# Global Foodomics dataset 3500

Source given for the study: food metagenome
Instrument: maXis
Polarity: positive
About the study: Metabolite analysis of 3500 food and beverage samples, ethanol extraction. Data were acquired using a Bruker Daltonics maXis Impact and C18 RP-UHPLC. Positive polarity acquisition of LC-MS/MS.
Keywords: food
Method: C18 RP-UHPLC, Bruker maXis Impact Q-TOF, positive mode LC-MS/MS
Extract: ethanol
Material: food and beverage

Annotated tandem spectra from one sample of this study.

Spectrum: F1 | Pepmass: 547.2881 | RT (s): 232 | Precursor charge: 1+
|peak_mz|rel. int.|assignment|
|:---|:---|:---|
|70.066|7|C4H8N+|
|86.097|5|C5H12N+|
|120.081|5|C8H10N+|
|127.087|67|C6H11N2O+|
|128.089|5||
|155.082|100|C7H11N2O2+|
|156.085|8||
|166.088|5||
|175.086|5||
|183.149|16|C10H19N2O+|
|200.072|5|C12H10NO2+|
|221.093|11|C11H13N2O3+|
|240.171|13|C12H22N3O2+|
|246.075|15||
|250.154|11||
|263.102|13|C11H13N5O3+•|
|268.166|11|C13H22N3O3+|
|280.129|18||
|325.187|5|C15H25N4O4+|
|326.170|6|C10H24N5O7+|
|337.188|6|C16H25N4O4+|
|382.208|7||
|383.195|8|C17H27N4O6+ (C9H12N2O lost)|
|502.268|4|C25H36N5O6+ (CH3NO lost)|
|547.288|6|precursor|
END
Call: C26H39N6O7+; most likely C26H38N6O7 as [M+H]+. No structure assigned. Likely class: Polypeptides.
Possible structures for C26H38N6O7 [M+H]+ (probability): CC(C)CC(NC(=O)C1CCCN1C(=O)CN)C(=O)NC(CC(N)=O)C(=O)NC(Cc1ccccc1)C(=O)O (in silico): 0.15 | something else: 0.85

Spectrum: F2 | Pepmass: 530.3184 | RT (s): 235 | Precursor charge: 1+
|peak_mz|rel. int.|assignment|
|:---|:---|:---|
|86.097|64|C5H12N+|
|87.102|7||
|110.071|5|C5H8N3+|
|120.078|10|C3H10N3O2+|
|129.100|5||
|155.083|6|C7H11N2O2+|
|156.077|4|C6H10N3O2+|
|169.092|5||
|183.110|7|C4H15N4O4+|
|185.093|4|C8H13N2O3+|
|189.123|29||
|197.129|13|C10H17N2O2+|
|199.108|7|C9H15N2O3+|
|199.180|21||
|201.123|56||
|202.128|8||
|212.099|4||
|227.102|5||
|227.175|10||
|229.119|100|C10H17N2O4+|
|230.119|11|C14H16NO2+|
|297.185|5||
|314.207|6||
|342.202|46||
|343.205|8||
|358.201|7|C21H28NO4+ (C3H16N4O4 lost)|
END
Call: C24H44N5O8+; most likely C24H43N5O8 as [M+H]+. No structure assigned. Likely class: Polypeptides.

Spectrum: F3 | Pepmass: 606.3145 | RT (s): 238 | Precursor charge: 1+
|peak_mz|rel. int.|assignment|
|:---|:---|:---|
|70.066|7|C4H8N+|
|86.097|5|C5H12N+|
|166.087|7|C9H12NO2+|
|187.144|43|C9H19N2O2+|
|188.149|6||
|199.108|57|C9H15N2O3+|
|200.111|8||
|213.089|9|C9H13N2O4+|
|215.140|23|C10H19N2O3+|
|227.103|100|C10H15N2O4+|
|228.107|10||
|231.097|11|C7H13N5O4+•|
|279.173|12|C15H23N2O3+|
|280.169|6||
|284.126|15|C12H18N3O5+|
|298.178|5|C14H24N3O4+|
|300.152|5|C8H22N5O7+|
|310.141|39|C14H20N3O5+|
|311.142|6||
|326.172|7|C15H24N3O5+|
|328.150|89|C14H22N3O6+|
|329.152|13||
|380.217|6||
|395.230|7||
|397.210|5|C18H29N4O6+|
|413.238|12||
|423.224|11|C20H31N4O6+ (C9H13NO3 lost)|
|441.235|20|C20H33N4O7+ (C9H11NO2 lost)|
|442.242|5||
|588.301|6||
|606.312|35|precursor|
END
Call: C29H44N5O9+; most likely C29H43N5O9 as [M+H]+. No structure assigned. Likely class: Polypeptides.
Possible structures for C29H43N5O9 [M+H]+ (probability): CCC(C)C(NC(=O)C(NC(=O)C(CCC(=O)O)NC(=O)C1CCCN1)C(C)O)C(=O)NC(Cc1ccccc1)C(=O)O (in silico): 0.11 | CC(C)CC(NC(=O)C(NC(=O)C(CCC(=O)O)NC(=O)C1CCCN1)C(C)O)C(=O)NC(Cc1ccccc1)C(=O)O (in silico): 0.05 | something else: 0.84

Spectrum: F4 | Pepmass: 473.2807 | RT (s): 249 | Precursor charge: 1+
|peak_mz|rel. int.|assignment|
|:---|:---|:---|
|70.067|12||
|86.098|13||
|104.054|21|C4H10NS+|
|153.103|48|C8H13N2O+|
|154.104|5||
|183.150|32|C10H19N2O+|
|184.152|4||
|201.106|100|C9H17N2OS+|
|202.109|14||
|203.107|4|C13H15O2+|
|211.144|40|C11H19N2O2+|
|212.148|4||
|215.141|6|C10H19N2O3+|
|229.101|60|C10H17N2O2S+|
|247.114|7|C18H15O+|
|263.143|53|C11H23N2O3S+|
|264.145|6||
|324.172|6||
|342.187|8||
|360.196|89|C16H30N3O4S+ (C6H11NO lost)|
|361.196|15||
|362.195|7||
|473.280|26|precursor|
END
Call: C22H41N4O5S+; most likely C22H40N4O5S as [M+H]+. No structure assigned.
Possible structures for C22H40N4O5S [M+H]+ (probability): CCC(C)C(N)C(=O)N1CCCC1C(=O)NC(CCSC)C(=O)NC(CC(C)C)C(=O)O (in silico): 0.04 | CCC(C)C(N)C(=O)N1CCCC1C(=O)NC(CCSC)C(=O)NC(C(=O)O)C(C)CC (in silico): 0.04 | CCC(C)C(NC(=O)C(CCSC)NC(=O)C1CCCN1C(=O)C(N)CC(C)C)C(=O)O (in silico): 0.03 | something else: 0.89

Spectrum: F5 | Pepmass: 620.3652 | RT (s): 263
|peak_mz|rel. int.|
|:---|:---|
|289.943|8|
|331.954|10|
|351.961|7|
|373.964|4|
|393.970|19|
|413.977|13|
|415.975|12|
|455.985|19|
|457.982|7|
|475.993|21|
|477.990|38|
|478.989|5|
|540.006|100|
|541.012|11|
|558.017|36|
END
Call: Unassigned.

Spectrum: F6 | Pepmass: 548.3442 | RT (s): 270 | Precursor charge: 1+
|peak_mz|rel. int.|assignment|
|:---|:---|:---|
|86.097|84|C5H12N+|
|120.079|9||
|129.103|47|C6H13N2O+|
|130.103|4||
|157.097|48|C7H13N2O2+|
|158.100|4||
|166.088|20||
|199.181|36|C11H23N2O+|
|200.183|5||
|225.160|17|C12H21N2O2+|
|227.174|20||
|233.160|8||
|242.186|7||
|270.182|100|C13H24N3O3+|
|271.186|21||
|279.170|42||
|280.176|11||
|355.273|5||
|383.272|8|C24H35N2O2+ (C4H11N3O4 lost)|
|393.257|4|C25H33N2O2+ (C3H13N3O4 lost)|
END
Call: C28H46N5O6+; most likely C28H45N5O6 as [M+H]+. No structure assigned.

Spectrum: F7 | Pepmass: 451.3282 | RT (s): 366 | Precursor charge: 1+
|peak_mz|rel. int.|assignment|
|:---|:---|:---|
|109.075|11||
|126.103|12|C6H12N3+|
|153.067|9|C7H9N2O2+|
|154.087|5|C8H12NO2+|
|168.112|4||
|170.092|64|C7H12N3O2+|
|180.113|13||
|197.140|22|C9H17N4O+|
|211.204|6||
|224.104|21|C10H14N3O3+|
|241.130|100|C10H17N4O3+|
|242.133|14||
|451.328|82|precursor|
END
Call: C24H43N4O4+; most likely C24H42N4O4 as [M+H]+. No structure assigned. Likely class: Carboxylic acids and derivatives.
Possible structures for C24H42N4O4 [M+H]+ (probability): CCCCCCCCCCCCCC(=O)NCCC(=O)NC(Cc1cncn1C)C(=O)O (in silico): 0.22 | something else: 0.78

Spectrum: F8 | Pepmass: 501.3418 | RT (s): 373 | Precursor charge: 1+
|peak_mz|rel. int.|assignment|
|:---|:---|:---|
|109.077|6|C6H9N2+|
|124.087|4|C6H10N3+|
|126.103|5|C6H12N3+|
|153.066|9|C7H9N2O2+|
|170.092|40||
|171.097|5||
|180.115|5|C9H14N3O+|
|197.142|18||
|212.104|4|C9H14N3O3+|
|224.106|5||
|241.131|87|C10H17N4O3+|
|242.131|15|C14H16N3O+|
|457.357|8|C27H45N4O2+ (CO2 lost)|
|501.343|100|precursor|
END
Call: C28H45N4O4+; most likely C28H44N4O4 as [M+H]+. No structure assigned. Likely class: Carboxylic acids and derivatives.
Possible structures for C28H44N4O4 [M+H]+ (probability): CCC=CCC=CCC=CCCCCCCCC(=O)NCCC(=O)NC(Cc1cncn1C)C(=O)O (in silico): 0.23 | something else: 0.77

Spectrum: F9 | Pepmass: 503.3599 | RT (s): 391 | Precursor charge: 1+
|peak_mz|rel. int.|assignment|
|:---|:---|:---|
|109.076|10|C6H9N2+|
|126.103|10|C6H12N3+|
|153.066|10|C7H9N2O2+|
|170.092|50|C7H12N3O2+|
|171.096|4||
|180.113|6|C9H14N3O+|
|197.141|19|C9H17N4O+|
|224.103|14|C10H14N3O3+|
|241.130|77|C10H17N4O3+|
|242.133|13||
|459.369|5||
|503.360|100|precursor|
END
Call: C28H47N4O4+; most likely C28H46N4O4 as [M+H]+. No structure assigned.
Possible structures for C28H46N4O4 [M+H]+ (probability): CCCCCC=CCC=CCCCCCCCC(=O)NCCC(=O)NC(Cc1cncn1C)C(=O)O (in silico): 0.22 | something else: 0.78

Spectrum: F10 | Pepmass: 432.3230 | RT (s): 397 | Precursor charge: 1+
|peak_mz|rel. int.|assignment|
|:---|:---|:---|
|84.081|1|C5H10N+|
|95.061|1|C5H7N2+|
|96.069|3||
|97.077|3|C5H9N2+|
|109.077|34|C6H9N2+|
|110.081|2||
|124.088|2|C6H10N3+|
|125.069|2||
|126.103|11|C6H12N3+|
|135.055|2|C7H7N2O+|
|153.066|19|C7H9N2O2+|
|170.093|25|C7H12N3O2+|
|171.096|3||
|386.313|6||
|387.317|4||
|388.332|30||
|389.336|6||
|414.312|4|C25H40N3O2+ (H2O lost)|
|432.322|100|precursor|
END
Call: C25H42N3O3+; most likely C25H41N3O3 as [M+H]+. No structure assigned. Likely class: Carboxylic acids and derivatives.

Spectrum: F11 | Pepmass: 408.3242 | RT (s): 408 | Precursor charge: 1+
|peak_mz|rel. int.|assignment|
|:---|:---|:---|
|109.077|35|C6H9N2+|
|126.105|19||
|148.004|100||
|153.067|18|C7H9N2O2+|
|170.093|25|C7H12N3O2+|
|362.315|10||
|364.333|30|C22H42N3O+ (CO2 lost)|
|365.327|5||
|408.322|69|precursor|
END
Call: C23H42N3O3+; most likely C23H41N3O3 as [M+H]+. No structure assigned. Likely class: Carboxylic acids and derivatives.
Possible structures for C23H41N3O3 [M+H]+ (probability): CCCCCCCCCCCCCCCC(=O)NC(Cc1cncn1C)C(=O)O (in silico): 0.22 | something else: 0.78

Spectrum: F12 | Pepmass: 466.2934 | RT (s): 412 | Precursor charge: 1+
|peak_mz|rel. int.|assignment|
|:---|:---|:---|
|95.086|4|C7H11+|
|104.107|8|C5H14NO+|
|125.000|5|C2H6O4P+|
|181.028|6||
|184.075|11|C5H15NO4P+|
|294.280|13|C19H36NO+ (C3H9O6P lost)|
|325.274|100|C20H37O3+ (C2H8NO4P lost)|
|326.278|24||
END
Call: The ion is C22H45NO7P+. Likely class: Glycerophospholipids.

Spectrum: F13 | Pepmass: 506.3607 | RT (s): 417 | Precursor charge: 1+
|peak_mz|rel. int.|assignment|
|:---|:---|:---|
|86.098|11||
|104.108|57|C5H14NO+|
|125.000|38|C2H6O4P+|
|166.066|10|C12H8N+|
|181.028|29|C5H10O5P+|
|184.074|100|C5H15NO4P+|
|185.076|6||
|240.098|34||
|265.179|15||
|365.270|6||
|504.346|98||
|506.360|32|precursor|
END
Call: [M+H]+ of LPC O-18:2, C26H52NO6P.

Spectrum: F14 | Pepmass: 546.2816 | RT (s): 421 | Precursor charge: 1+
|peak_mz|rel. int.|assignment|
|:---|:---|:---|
|104.108|8|C5H14NO+|
|125.001|7||
|184.074|100||
|185.078|8||
|339.287|11|C19H40NaO3+|
|459.250|15|C21H41NaO7P+ (C3H5NO2 lost)|
|528.348|5||
|546.284|6|precursor|
END
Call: The ion is C24H46NNaO9P+. Likely class: Glycerophospholipids. This ion alone may not settle the call.

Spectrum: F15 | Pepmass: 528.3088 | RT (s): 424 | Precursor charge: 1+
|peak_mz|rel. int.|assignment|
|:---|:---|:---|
|93.071|8||
|98.985|4|H4O4P+|
|105.071|7||
|109.104|4||
|117.070|7|C9H9+|
|119.088|9||
|121.100|6||
|131.086|8|C10H11+|
|133.101|7||
|145.103|4||
|147.118|10|C11H15+|
|155.011|8|C3H8O5P+|
|159.116|8||
|169.101|6|C13H13+|
|173.020|10||
|184.076|12|C12H10NO+|
|185.076|5||
|186.080|8||
|187.083|5||
|216.063|8||
|229.198|5||
|339.290|6|C21H39O3+ (C6H8NO4P lost)|
|356.296|21|C24H38NO+ (C3H9O6P lost)|
|357.298|6||
|387.290|100|C25H39O3+ (C2H8NO4P lost)|
|388.292|25||
|389.300|6||
|467.254|6||
END
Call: The ion is C27H47NO7P+. Likely class: Glycerophospholipids.

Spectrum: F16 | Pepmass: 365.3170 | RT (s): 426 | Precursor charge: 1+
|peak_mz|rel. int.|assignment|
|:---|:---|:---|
|305.296|100|C20H37N2+ (C2H4O2 lost)|
|306.299|20||
|347.308|64|C22H39N2O+ (H2O lost)|
|348.310|11||
|365.318|77|precursor|
END
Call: C22H41N2O2+; most likely C22H40N2O2 as [M+H]+. No structure assigned.

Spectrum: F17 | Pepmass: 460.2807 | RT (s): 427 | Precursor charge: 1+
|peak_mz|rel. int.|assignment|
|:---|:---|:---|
|176.994|25|C3H7NaO5P+|
|399.226|7||
|417.239|100|C19H39NaO6P+ (C2H5N lost)|
|418.240|23||
|419.249|7||
|460.283|8|precursor|
END
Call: [M+Na]+ of LPE O-16:1, C21H44NO6P. This ion alone may not settle the call.

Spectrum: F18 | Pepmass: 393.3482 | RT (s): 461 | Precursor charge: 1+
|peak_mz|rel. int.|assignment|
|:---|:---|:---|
|98.985|10||
|155.014|5||
|333.328|91|C22H41N2+ (C2H4O2 lost)|
|334.330|18||
|375.339|45|C24H43N2O+ (H2O lost)|
|376.338|20||
|393.348|100|precursor|
END
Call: Ion formula probably C24H45N2O2+.
